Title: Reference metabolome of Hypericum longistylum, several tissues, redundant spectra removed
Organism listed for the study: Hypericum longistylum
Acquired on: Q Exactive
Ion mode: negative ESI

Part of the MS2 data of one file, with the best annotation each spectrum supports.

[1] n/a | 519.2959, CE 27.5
msms = [(460.2799, 0.146), (459.2751, 0.706, "C27H39O6- loss of C2H4O2"), (305.1390, 0.161, "C17H21O5-"), (303.1603, 0.456, "C18H23O4-"), (280.1636, 0.095), (279.1602, 1.000, "C16H23O4-"), (275.1653, 0.221, "C17H23O3-"), (259.1702, 0.121, "C17H23O2-"), (233.0817, 0.182, "C13H13O4-"), (209.0822, 0.215, "C11H13O4-"), (206.0950, 0.322, "C12H14O3-•"), (205.0508, 0.365, "C11H9O4-"), (193.0874, 0.135, "C11H13O3-"), (191.0351, 0.146, "C10H7O4-"), (190.1002, 0.102, "C12H14O2-•"), (125.0614, 0.112, "C7H9O2-"), (122.0375, 0.129, "C7H6O2-•"), (59.0138, 0.246, "C2H3O2-")]
ID: Best ion formula, uncertain: C29H43O8-. Estimated probability 0.81.

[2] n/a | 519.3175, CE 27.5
msms = [(519.3174, 1.000, "C26H47O10- (precursor)"), (504.2122, 0.017), (441.2865, 0.027, "C24H41O7- loss of C2H6O3"), (357.2654, 0.029, "C20H37O5-"), (209.1187, 0.011), (191.0570, 0.020, "C7H11O6-"), (161.0458, 0.013), (113.0246, 0.040, "C5H5O3-"), (101.0246, 0.072, "C4H5O3-"), (99.0088, 0.017), (89.0246, 0.017), (85.0296, 0.054, "C4H5O2-"), (83.0139, 0.025, "C4H3O2-"), (73.0295, 0.039, "C3H5O2-"), (71.0139, 0.093, "C3H3O2-"), (61.9883, 0.031), (59.0138, 0.486, "C2H3O2-"), (57.0345, 0.012)]
ID: Ion C26H47O10-, likely [M-H]- of C26H48O10; structure open. Estimated probability 0.86.

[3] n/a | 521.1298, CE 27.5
msms = [(521.1296, 1.000, "C24H25O13- (precursor)"), (359.0771, 0.176, "C18H15O8-"), (320.0173, 0.053), (293.0874, 0.044, "C11H17O9-"), (289.0349, 0.313, "C14H9O7-"), (288.0273, 0.610, "C14H8O7-•"), (287.0197, 0.414), (261.0395, 0.034), (260.0320, 0.059), (259.0246, 0.077, "C13H7O6-"), (243.0295, 0.053, "C13H7O5-"), (231.0298, 0.047, "C12H7O5-"), (203.0355, 0.052, "C11H7O4-"), (167.1078, 0.034, "C10H15O2-"), (89.0246, 0.032, "C3H5O3-"), (71.0138, 0.041, "C3H3O2-"), (61.9883, 0.174), (59.0138, 0.069, "C2H3O2-")]
ID: The ion is C24H25O13-. Estimated probability 1.00.

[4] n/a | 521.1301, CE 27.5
msms = [(521.1297, 1.000, "C24H25O13- (precursor)"), (359.0772, 0.195, "C18H15O8-"), (341.0682, 0.028, "C18H13O7-"), (320.0172, 0.056), (299.0202, 0.028), (289.0348, 0.262, "C14H9O7-"), (288.0273, 0.571, "C14H8O7-•"), (287.0197, 0.398), (271.0248, 0.025), (260.0323, 0.063, "C13H8O6-•"), (259.0247, 0.087, "C13H7O6-"), (243.0296, 0.033, "C13H7O5-"), (231.0302, 0.044, "C12H7O5-"), (227.0714, 0.071, "C14H11O3-"), (203.0352, 0.046, "C11H7O4-"), (187.0398, 0.030, "C11H7O3-"), (61.9883, 0.078), (59.0137, 0.028, "C2H3O2-")]
ID: The ion is C24H25O13-. Estimated probability 1.00.

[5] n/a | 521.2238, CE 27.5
msms = [(461.2035, 0.048, "C21H33O11- loss of C2H4O2"), (294.0904, 0.032), (293.0877, 0.324, "C11H17O9-"), (191.0568, 0.073, "C7H11O6-"), (168.1114, 0.057), (167.1079, 1.000, "C10H15O2-"), (151.0764, 0.039), (149.0458, 0.258, "C5H9O5-"), (131.0352, 0.207, "C5H7O4-"), (125.0247, 0.208, "C6H5O3-"), (113.0246, 0.071, "C5H5O3-"), (101.0245, 0.160, "C4H5O3-"), (97.0296, 0.030), (89.0245, 0.487, "C3H5O3-"), (85.0296, 0.048, "C4H5O2-"), (73.0296, 0.043, "C3H5O2-"), (71.0139, 0.423, "C3H3O2-"), (59.0138, 0.543, "C2H3O2-")]
ID: The ion is C23H37O13-. Estimated probability 0.99.

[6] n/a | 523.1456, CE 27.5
msms = [(523.1452, 1.000, "C24H27O13- (precursor)"), (362.0961, 0.056), (361.0927, 0.453, "C18H17O8-"), (360.0849, 0.227, "C18H16O8-•"), (345.0620, 0.020, "C17H13O8-"), (343.0824, 0.060, "C18H15O7-"), (302.0404, 0.080), (301.0353, 0.479, "C15H9O7-"), (289.0317, 0.012), (288.0269, 0.088, "C14H8O7-•"), (287.0197, 0.154), (275.0182, 0.017), (274.0117, 0.092), (259.0244, 0.010), (231.0302, 0.017), (71.0138, 0.016), (61.9883, 0.034), (59.0139, 0.013)]
ID: Ion C24H27O13-, likely [M-H]- of C24H28O13; structure open. Estimated probability 0.99.

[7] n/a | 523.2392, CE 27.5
msms = [(463.2180, 0.031), (325.1659, 0.029), (302.1685, 0.072), (301.1658, 0.700, "C15H25O6-"), (251.1287, 0.036), (227.1293, 0.070, "C12H19O4-"), (184.1424, 0.052), (183.1391, 1.000, "C11H19O2-"), (165.1290, 0.060, "C11H17O-"), (119.0352, 0.030), (113.0247, 0.067, "C5H5O3-"), (101.0246, 0.071, "C4H5O3-"), (89.0245, 0.087, "C3H5O3-"), (88.9883, 0.050, "C2HO4-"), (85.0296, 0.043, "C4H5O2-"), (71.0139, 0.104, "C3H3O2-"), (61.9883, 0.077), (59.0138, 0.168, "C2H3O2-")]
ID: The ion is C23H39O13-. Estimated probability 0.94.

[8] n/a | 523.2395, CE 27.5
msms = [(361.1299, 0.150), (361.0911, 0.056), (360.0865, 0.046), (302.1693, 0.092), (301.1658, 0.698, "C15H25O6-"), (301.0357, 0.087), (227.1294, 0.060, "C12H19O4-"), (223.0615, 0.090, "C11H11O5-"), (184.1428, 0.061), (183.1392, 1.000, "C11H19O2-"), (165.1291, 0.052, "C11H17O-"), (123.0091, 0.051), (113.0248, 0.047, "C5H5O3-"), (101.0245, 0.056, "C4H5O3-"), (89.0245, 0.072, "C3H5O3-"), (71.0139, 0.080, "C3H3O2-"), (61.9883, 0.158), (59.0138, 0.128, "C2H3O2-")]
ID: The ion is C23H39O13-. Estimated probability 0.94.
